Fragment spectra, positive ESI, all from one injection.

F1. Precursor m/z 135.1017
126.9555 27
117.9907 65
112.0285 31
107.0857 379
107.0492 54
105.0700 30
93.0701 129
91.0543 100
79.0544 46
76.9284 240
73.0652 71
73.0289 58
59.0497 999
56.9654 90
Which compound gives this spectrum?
Likely formula C6H14O3 ([M+H]+, ion C6H15O3+). Class: Organooxygen compounds. Estimated probability 0.96. Retention 0.7 min.
Structure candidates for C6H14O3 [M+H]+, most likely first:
  Diglyme, COCCOCCOC, p=0.04
  poly(propylene glycol) macromolecule, CC(O)COC(C)CO, p=0.03
  1,1'-oxydi-2-propanol, CC(O)COCC(C)O, p=0.03
  something else, p=0.90
Fragment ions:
  59.0497: C3H7O+
  73.0289: C3H5O2+
  73.0652: C4H9O+

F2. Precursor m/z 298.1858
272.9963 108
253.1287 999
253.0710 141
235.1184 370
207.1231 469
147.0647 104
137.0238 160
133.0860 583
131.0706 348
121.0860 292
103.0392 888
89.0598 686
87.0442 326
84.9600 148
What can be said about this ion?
Likely formula C12H24O7 ([M+NH4]+, ion C12H28NO7+). Class: Carboxylic acids and derivatives. Estimated probability 0.96. Retention 0.8 min.
Structure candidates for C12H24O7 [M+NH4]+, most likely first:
  CCOC(=O)COCCOCCOCCOCCO, p=0.48
  something else, p=0.52
Fragment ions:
  87.0442: C4H7O2+
  89.0598: C4H9O2+
  103.0392: C4H7O3+
  121.0860: C5H13O3+
  131.0706: C6H11O3+
  133.0860: C6H13O3+
  137.0238: C7H5O3+
  147.0647: C6H11O4+
  207.1231: C9H19O5+
  235.1184: C10H19O6+
  253.1287: C10H21O7+

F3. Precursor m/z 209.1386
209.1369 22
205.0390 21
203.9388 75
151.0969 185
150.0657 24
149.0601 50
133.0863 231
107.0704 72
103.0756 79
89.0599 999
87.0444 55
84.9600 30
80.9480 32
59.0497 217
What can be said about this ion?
Likely formula C9H20O5 ([M+H]+, ion C9H21O5+). Class: Organooxygen compounds. Estimated probability 0.98. Retention 0.8 min.
Structure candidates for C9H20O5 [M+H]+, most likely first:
  COCCOCCOCCOCCO, p=0.11
  2-[2-[2-(2-hydroxyethoxy)ethoxy]ethoxy]propan-1-ol, CC(CO)OCCOCCOCCO (in silico), p=0.07
  3-[2-[2-(2-hydroxyethoxy)ethoxy]ethoxy]propan-1-ol, OCCCOCCOCCOCCO (in silico), p=0.04
  something else, p=0.78
Fragment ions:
  59.0497: C3H7O+
  87.0444: C4H7O2+
  89.0599: C4H9O2+
  103.0756: C5H11O2+
  107.0704: C4H11O3+
  133.0863: C6H13O3+
  151.0969: C6H15O4+
  209.1369: precursor

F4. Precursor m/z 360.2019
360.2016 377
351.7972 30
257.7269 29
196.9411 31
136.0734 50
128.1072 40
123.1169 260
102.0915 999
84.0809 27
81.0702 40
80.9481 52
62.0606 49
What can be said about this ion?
Likely formula C17H29NO7 ([M+H]+, ion C17H30NO7+). Estimated probability 0.91. Retention 1.0 min.
Structure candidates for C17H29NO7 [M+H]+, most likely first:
  CC1(C)CC(OC(=O)CC(CC(=O)O)C(=O)O)CC(C)(C)N1CCO (in silico), p=0.13
  something else, p=0.87
Fragment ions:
  62.0606: C2H8NO+
  81.0702: C6H9+
  102.0915: C5H12NO+
  123.1169: C9H15+
  128.1072: C7H14NO+
  360.2016: precursor

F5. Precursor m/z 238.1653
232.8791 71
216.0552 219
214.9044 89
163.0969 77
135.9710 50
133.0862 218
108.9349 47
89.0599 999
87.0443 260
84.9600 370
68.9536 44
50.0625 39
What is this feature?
Likely formula C10H20O5 ([M+NH4]+, ion C10H24NO5+). Estimated probability 0.94. Retention 1.1 min.
Structure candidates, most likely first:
  15-Crown-5, C1COCCOCCOCCOCCO1 as [M+NH4]+, p=0.46
  2-[2-[2-[2-(2-aminoethoxy)ethoxy]ethoxy]ethoxy]ethanol, NCCOCCOCCOCCOCCO as [M+H]+, p=0.09
  2-methyl-1,3,6,9,12-pentaoxacyclotetradecane, CC1OCCOCCOCCOCCO1 as [M+NH4]+, p=0.05
  2-(methoxymethyl)-1,4,7,10-tetraoxacyclododecane, COCC1COCCOCCOCCO1 as [M+NH4]+, p=0.04
  something else, p=0.36
Fragment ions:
  87.0443: C4H7O2+
  89.0599: C4H9O2+
  133.0862: C6H13O3+
  163.0969: C7H15O4+

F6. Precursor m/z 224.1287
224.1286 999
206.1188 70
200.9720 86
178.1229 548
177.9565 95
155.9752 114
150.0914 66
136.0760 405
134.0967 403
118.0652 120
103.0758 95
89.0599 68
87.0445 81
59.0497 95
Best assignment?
Composition C12H18NO3+; not identified further. Estimated probability 0.97. Retention 1.2 min.
Fragment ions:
  59.0497: C3H7O+
  87.0445: C4H7O2+
  103.0758: C5H11O2+
  118.0652: C8H8N+
  134.0967: C9H12N+
  136.0760: C8H10NO+
  150.0914: C9H12NO+
  178.1229: C11H16NO+
  206.1188: C12H16NO2+
  224.1286: precursor

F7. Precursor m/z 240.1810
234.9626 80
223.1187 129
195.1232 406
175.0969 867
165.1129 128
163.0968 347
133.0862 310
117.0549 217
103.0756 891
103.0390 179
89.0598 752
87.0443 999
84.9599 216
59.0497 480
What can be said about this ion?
Likely formula C10H22O5 ([M+NH4]+, ion C10H26NO5+). Class: Organooxygen compounds. Estimated probability 0.94. Retention 1.3 min.
Structure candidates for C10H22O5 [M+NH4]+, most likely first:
  Tetraglyme, COCCOCCOCCOCCOC, p=0.13
  something else, p=0.87
Fragment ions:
  59.0497: C3H7O+
  87.0443: C4H7O2+
  89.0598: C4H9O2+
  103.0390: C4H7O3+
  103.0756: C5H11O2+
  117.0549: C5H9O3+
  163.0968: C7H15O4+
  165.1129: C7H17O4+
  195.1232: C8H19O5+

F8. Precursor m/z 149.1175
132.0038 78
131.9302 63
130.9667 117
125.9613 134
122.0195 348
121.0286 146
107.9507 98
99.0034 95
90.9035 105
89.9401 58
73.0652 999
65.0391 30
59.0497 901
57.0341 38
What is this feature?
Likely formula C7H16O3 ([M+H]+, ion C7H17O3+). Estimated probability 0.93. Retention 1.5 min.
Fragment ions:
  59.0497: C3H7O+
  73.0652: C4H9O+

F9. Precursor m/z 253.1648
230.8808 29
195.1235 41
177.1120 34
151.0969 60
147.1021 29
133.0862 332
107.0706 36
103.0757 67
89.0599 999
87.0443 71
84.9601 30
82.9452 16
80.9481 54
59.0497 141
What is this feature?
Composition C11H25O6+; not identified further. Class: Organooxygen compounds. Estimated probability 1.00. Retention 1.5 min.
Fragment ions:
  59.0497: C3H7O+
  87.0443: C4H7O2+
  89.0599: C4H9O2+
  103.0757: C5H11O2+
  133.0862: C6H13O3+
  151.0969: C6H15O4+
  195.1235: C8H19O5+

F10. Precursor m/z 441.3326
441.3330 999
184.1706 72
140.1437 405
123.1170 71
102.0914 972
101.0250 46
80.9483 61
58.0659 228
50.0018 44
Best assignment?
Likely formula C24H44N2O5 ([M+H]+, ion C24H45N2O5+). Estimated probability 0.90. Retention 1.5 min.
Fragment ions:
  50.0018: C3N+
  58.0659: C3H8N+
  102.0914: C5H12NO+
  123.1170: C9H15+
  140.1437: C9H18N+
  184.1706: C11H22NO+
  441.3330: precursor

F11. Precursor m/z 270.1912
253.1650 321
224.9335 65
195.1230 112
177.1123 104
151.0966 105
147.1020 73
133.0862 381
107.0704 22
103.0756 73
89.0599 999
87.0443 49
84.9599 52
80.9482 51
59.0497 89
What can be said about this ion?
Likely formula C11H24O6 ([M+NH4]+, ion C11H28NO6+). Estimated probability 0.99. Retention 1.5 min.
Structure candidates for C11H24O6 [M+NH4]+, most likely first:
  CC(CO)OCCOCCOCCOCCO (in silico), p=0.10
  CC(O)COCCOCCOCCOCCO, p=0.10
  2,5,8,11,14-Pentaoxahexadecan-16-ol, COCCOCCOCCOCCOCCO, p=0.07
  something else, p=0.73
Fragment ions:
  59.0497: C3H7O+
  87.0443: C4H7O2+
  89.0599: C4H9O2+
  103.0756: C5H11O2+
  133.0862: C6H13O3+
  147.1020: C7H15O3+
  151.0966: C6H15O4+
  177.1123: C8H17O4+
  195.1230: C8H19O5+
  253.1650: C11H25O6+

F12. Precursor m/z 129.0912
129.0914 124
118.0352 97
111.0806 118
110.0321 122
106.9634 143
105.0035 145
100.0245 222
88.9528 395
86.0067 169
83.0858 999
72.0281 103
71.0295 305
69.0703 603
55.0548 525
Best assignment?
Likely formula C7H12O2 ([M+H]+, ion C7H13O2+). Estimated probability 0.93. Retention 1.6 min.
Fragment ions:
  55.0548: C4H7+
  69.0703: C5H9+
  83.0858: C6H11+
  111.0806: C7H11O+
  129.0914: precursor

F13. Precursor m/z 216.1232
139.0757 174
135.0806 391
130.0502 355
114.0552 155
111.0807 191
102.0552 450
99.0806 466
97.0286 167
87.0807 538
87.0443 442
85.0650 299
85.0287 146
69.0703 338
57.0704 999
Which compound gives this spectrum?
Composition C10H18NO4+; not identified further. Estimated probability 0.96. Retention 1.7 min.
Fragment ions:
  57.0704: C4H9+
  69.0703: C5H9+
  85.0287: C4H5O2+
  85.0650: C5H9O+
  87.0443: C4H7O2+
  87.0807: C5H11O+
  97.0286: C5H5O2+
  99.0806: C6H11O+
  102.0552: C4H8NO2+
  111.0807: C7H11O+
  114.0552: C5H8NO2+
  130.0502: C5H8NO3+
  135.0806: C9H11O+
  139.0757: C8H11O2+

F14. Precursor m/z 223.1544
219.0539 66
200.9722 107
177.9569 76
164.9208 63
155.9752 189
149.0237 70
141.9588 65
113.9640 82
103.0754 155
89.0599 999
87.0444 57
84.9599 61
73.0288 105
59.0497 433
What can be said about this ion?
Likely formula C10H22O5 ([M+H]+, ion C10H23O5+). Class: Organooxygen compounds. Estimated probability 0.98. Retention 1.7 min.
Fragment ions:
  59.0497: C3H7O+
  73.0288: C3H5O2+
  87.0444: C4H7O2+
  89.0599: C4H9O2+
  103.0754: C5H11O2+

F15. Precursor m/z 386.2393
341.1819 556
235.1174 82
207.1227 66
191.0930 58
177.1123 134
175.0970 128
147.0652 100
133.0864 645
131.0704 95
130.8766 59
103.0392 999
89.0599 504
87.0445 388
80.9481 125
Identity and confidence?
Likely formula C16H32O9 ([M+NH4]+, ion C16H36NO9+). Estimated probability 0.95. Retention 1.7 min.
Structure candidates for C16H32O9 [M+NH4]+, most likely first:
  CCOC(=O)COCCOCCOCCOCCOCCOCCO, p=0.14
  something else, p=0.86
Fragment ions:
  87.0445: C4H7O2+
  89.0599: C4H9O2+
  103.0392: C4H7O3+
  131.0704: C6H11O3+
  133.0864: C6H13O3+
  147.0652: C6H11O4+
  175.0970: C8H15O4+
  177.1123: C8H17O4+
  207.1227: C9H19O5+
  341.1819: C14H29O9+

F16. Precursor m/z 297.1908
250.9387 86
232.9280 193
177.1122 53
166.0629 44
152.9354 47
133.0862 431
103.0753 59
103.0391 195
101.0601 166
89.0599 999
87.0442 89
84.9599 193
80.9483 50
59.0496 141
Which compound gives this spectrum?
Likely formula C13H28O7 ([M+H]+, ion C13H29O7+). Estimated probability 0.96. Retention 1.8 min.
Structure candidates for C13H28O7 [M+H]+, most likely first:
  OCCCOCCOCCOCCOCCOCCO, p=0.14
  hexaethylene glycol monomethyl ether, COCCOCCOCCOCCOCCOCCO, p=0.12
  CC(CO)OCCOCCOCCOCCOCCO (in silico), p=0.08
  CC(O)COCCOCCOCCOCCOCCO, p=0.07
  something else, p=0.59
Fragment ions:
  59.0496: C3H7O+
  87.0442: C4H7O2+
  89.0599: C4H9O2+
  101.0601: C5H9O2+
  103.0391: C4H7O3+
  103.0753: C5H11O2+
  133.0862: C6H13O3+
  177.1122: C8H17O4+

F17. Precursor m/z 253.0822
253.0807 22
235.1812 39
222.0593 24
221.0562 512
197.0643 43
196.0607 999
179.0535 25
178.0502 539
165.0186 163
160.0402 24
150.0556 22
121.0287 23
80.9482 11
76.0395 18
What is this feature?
Composition C11H13N2O5+; not identified further. Class: Benzene and substituted derivatives. Estimated probability 0.94. Retention 1.8 min.
Fragment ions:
  165.0186: C8H5O4+
  178.0502: C9H8NO3+
  196.0607: C9H10NO4+
  221.0562: C10H9N2O4+
  253.0807: precursor

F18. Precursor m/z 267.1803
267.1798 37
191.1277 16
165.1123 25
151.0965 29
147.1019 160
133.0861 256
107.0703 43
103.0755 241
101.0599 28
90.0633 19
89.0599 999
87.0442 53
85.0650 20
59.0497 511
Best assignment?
Composition C12H27O6+; not identified further. Class: Organooxygen compounds. Estimated probability 1.00. Retention 1.8 min.
Fragment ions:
  59.0497: C3H7O+
  87.0442: C4H7O2+
  89.0599: C4H9O2+
  103.0755: C5H11O2+
  107.0703: C4H11O3+
  133.0861: C6H13O3+
  147.1019: C7H15O3+
  267.1798: precursor

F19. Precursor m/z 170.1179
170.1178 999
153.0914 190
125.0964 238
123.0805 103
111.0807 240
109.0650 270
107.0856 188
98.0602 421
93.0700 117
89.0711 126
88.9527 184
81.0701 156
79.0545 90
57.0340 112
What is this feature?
Composition C9H16NO2+; not identified further. Estimated probability 1.00. Retention 1.9 min.
Fragment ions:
  57.0340: C3H5O+
  79.0545: C6H7+
  81.0701: C6H9+
  93.0700: C7H9+
  107.0856: C8H11+
  109.0650: C7H9O+
  111.0807: C7H11O+
  123.0805: C8H11O+
  125.0964: C8H13O+
  153.0914: C9H13O2+
  170.1178: precursor

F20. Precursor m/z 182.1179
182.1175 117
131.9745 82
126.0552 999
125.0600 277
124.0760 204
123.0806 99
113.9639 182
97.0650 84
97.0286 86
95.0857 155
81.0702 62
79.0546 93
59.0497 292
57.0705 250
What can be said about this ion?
Composition C10H16NO2+; not identified further. Estimated probability 1.00. Retention 1.9 min.
Fragment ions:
  57.0705: C4H9+
  59.0497: C3H7O+
  79.0546: C6H7+
  81.0702: C6H9+
  95.0857: C7H11+
  97.0286: C5H5O2+
  97.0650: C6H9O+
  123.0806: C8H11O+
  124.0760: C7H10NO+
  125.0600: C7H9O2+
  126.0552: C6H8NO2+
  182.1175: precursor

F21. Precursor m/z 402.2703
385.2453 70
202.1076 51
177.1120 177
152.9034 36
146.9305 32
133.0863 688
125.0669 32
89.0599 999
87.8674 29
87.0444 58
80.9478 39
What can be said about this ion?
Likely formula C17H36O9 ([M+NH4]+, ion C17H40NO9+). Estimated probability 0.98. Retention 2.0 min.
Structure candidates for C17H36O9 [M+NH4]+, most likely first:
  COCCOCCOCCOCCOCCOCCOCCOCCO, p=0.23
  OCCOCCOCCOCCCOCCOCCOCCOCCO (in silico), p=0.06
  OCCOCCOCCCOCCOCCOCCOCCOCCO (in silico), p=0.03
  something else, p=0.68
Fragment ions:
  87.0444: C4H7O2+
  89.0599: C4H9O2+
  133.0863: C6H13O3+
  177.1120: C8H17O4+
  202.1076: C9H16NO4+
  385.2453: C17H37O9+

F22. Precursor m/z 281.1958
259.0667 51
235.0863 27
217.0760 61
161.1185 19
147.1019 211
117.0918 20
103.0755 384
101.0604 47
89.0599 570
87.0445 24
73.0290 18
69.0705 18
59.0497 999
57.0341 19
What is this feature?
Likely formula C13H28O6 ([M+H]+, ion C13H29O6+). Class: Organooxygen compounds. Estimated probability 0.99. Retention 2.0 min.
Fragment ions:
  59.0497: C3H7O+
  89.0599: C4H9O2+
  101.0604: C5H9O2+
  103.0755: C5H11O2+
  147.1019: C7H15O3+

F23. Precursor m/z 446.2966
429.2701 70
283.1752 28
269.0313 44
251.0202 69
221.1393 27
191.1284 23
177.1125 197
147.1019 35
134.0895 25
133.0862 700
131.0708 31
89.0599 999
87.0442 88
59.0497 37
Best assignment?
Likely formula C19H40O10 ([M+NH4]+, ion C19H44NO10+). Estimated probability 0.99. Retention 2.0 min.
Structure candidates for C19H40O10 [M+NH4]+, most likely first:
  CC(O)COCCOCCOCCOCCOCCOCCOCCOCCO, p=0.27
  CC(CO)OCCOCCOCCOCCOCCOCCOCCOCCO (in silico), p=0.09
  nonaethylene glycol monomethyl ether, COCCOCCOCCOCCOCCOCCOCCOCCOCCO, p=0.07
  OCCCOCCOCCOCCOCCOCCOCCOCCOCCO (in silico), p=0.04
  something else, p=0.53
Fragment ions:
  87.0442: C4H7O2+
  89.0599: C4H9O2+
  133.0862: C6H13O3+
  177.1125: C8H17O4+
  429.2701: C19H41O10+

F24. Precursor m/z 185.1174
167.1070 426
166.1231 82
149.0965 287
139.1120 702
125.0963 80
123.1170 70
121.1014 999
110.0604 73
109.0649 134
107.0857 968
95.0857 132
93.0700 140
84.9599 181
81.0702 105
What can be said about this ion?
Composition C10H17O3+; not identified further. Estimated probability 0.99. Retention 2.0 min.
Fragment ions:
  81.0702: C6H9+
  93.0700: C7H9+
  95.0857: C7H11+
  107.0857: C8H11+
  109.0649: C7H9O+
  121.1014: C9H13+
  123.1170: C9H15+
  125.0963: C8H13O+
  139.1120: C9H15O+
  149.0965: C10H13O+
  167.1070: C10H15O2+

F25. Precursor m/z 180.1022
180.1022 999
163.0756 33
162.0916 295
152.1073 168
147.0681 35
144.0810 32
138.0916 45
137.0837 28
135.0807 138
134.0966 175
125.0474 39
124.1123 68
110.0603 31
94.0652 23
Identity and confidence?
Likely formula C10H13NO2 ([M+H]+, ion C10H14NO2+). Estimated probability 0.90. Retention 2.0 min.
Fragment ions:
  94.0652: C6H8N+
  110.0603: C6H8NO+
  124.1123: C8H14N+
  125.0474: C6H7NO2+•
  134.0966: C9H12N+
  135.0807: C9H11O+
  138.0916: C8H12NO+
  144.0810: C10H10N+
  147.0681: C9H9NO+•
  152.1073: C9H14NO+
  162.0916: C10H12NO+
  163.0756: C10H11O2+
  180.1022: precursor

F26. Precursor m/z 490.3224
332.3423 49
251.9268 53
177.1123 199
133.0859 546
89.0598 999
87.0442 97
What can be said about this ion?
Likely formula C21H44O11 ([M+NH4]+, ion C21H48NO11+). Class: Organooxygen compounds. Estimated probability 0.99. Retention 2.1 min.
Structure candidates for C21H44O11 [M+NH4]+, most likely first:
  COCCOCCOCCOCCOCCOCCOCCOCCOCCOCCO, p=0.30
  OCCOCCOCCOCCOCCCOCCOCCOCCOCCOCCO (in silico), p=0.03
  CC(O)COCCOCCOCCOCCOCCOCCOCCOCCOCCO, p=0.03
  something else, p=0.64
Fragment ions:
  87.0442: C4H7O2+
  89.0598: C4H9O2+
  133.0859: C6H13O3+
  177.1123: C8H17O4+

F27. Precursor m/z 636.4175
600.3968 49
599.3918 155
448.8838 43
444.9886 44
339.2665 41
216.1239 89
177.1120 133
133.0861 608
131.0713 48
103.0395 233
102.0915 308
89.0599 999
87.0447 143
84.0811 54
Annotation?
Composition C28H62NO14+; not identified further. Estimated probability 0.95. Retention 2.2 min.
Fragment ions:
  87.0447: C4H7O2+
  89.0599: C4H9O2+
  103.0395: C4H7O3+
  131.0713: C6H11O3+
  133.0861: C6H13O3+
  177.1120: C8H17O4+
  216.1239: C10H18NO4+

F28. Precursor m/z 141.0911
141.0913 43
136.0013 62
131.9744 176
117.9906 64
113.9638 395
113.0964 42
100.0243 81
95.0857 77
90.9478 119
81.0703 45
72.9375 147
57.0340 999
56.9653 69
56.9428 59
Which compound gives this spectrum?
Composition C8H13O2+; not identified further. Estimated probability 0.99. Retention 2.2 min.
Fragment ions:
  57.0340: C3H5O+
  81.0703: C6H9+
  95.0857: C7H11+
  113.0964: C7H13O+
  141.0913: precursor

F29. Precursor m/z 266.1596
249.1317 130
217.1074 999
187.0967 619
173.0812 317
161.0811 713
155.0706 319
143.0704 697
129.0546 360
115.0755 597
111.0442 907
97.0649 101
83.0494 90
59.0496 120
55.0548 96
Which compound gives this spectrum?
Likely formula C11H20O6 ([M+NH4]+, ion C11H24NO6+). Estimated probability 1.00. Retention 2.2 min.
Structure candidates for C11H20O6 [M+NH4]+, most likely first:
  6-O-[2-(2-hydroxyethoxy)ethyl] 1-O-methyl hexanedioate, COC(=O)CCCCC(=O)OCCOCCO (in silico), p=0.15
  O=C(O)CCCCCC(=O)OCCOCCO (in silico), p=0.03
  something else, p=0.82
Fragment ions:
  55.0548: C4H7+
  59.0496: C3H7O+
  83.0494: C5H7O+
  97.0649: C6H9O+
  111.0442: C6H7O2+
  115.0755: C6H11O2+
  129.0546: C6H9O3+
  143.0704: C7H11O3+
  155.0706: C8H11O3+
  161.0811: C7H13O4+
  173.0812: C8H13O4+
  187.0967: C9H15O4+
  217.1074: C10H17O5+

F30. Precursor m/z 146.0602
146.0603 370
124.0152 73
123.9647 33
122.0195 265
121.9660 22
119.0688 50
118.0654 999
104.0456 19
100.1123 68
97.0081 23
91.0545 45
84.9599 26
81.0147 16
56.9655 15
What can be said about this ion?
Composition C9H8NO+; not identified further. Class: Indoles and derivatives. Estimated probability 1.00. Retention 2.2 min.
Fragment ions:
  91.0545: C7H7+
  118.0654: C8H8N+
  146.0603: precursor

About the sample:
Source given for the study: environmental samples
Acquired on: Q Exactive
Study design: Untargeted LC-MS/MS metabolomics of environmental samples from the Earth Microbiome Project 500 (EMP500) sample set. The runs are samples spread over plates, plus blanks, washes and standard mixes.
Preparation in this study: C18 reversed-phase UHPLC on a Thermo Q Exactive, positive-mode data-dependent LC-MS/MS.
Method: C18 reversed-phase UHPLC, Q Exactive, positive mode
Dataset: EMP 500 Metabolomics
Tags: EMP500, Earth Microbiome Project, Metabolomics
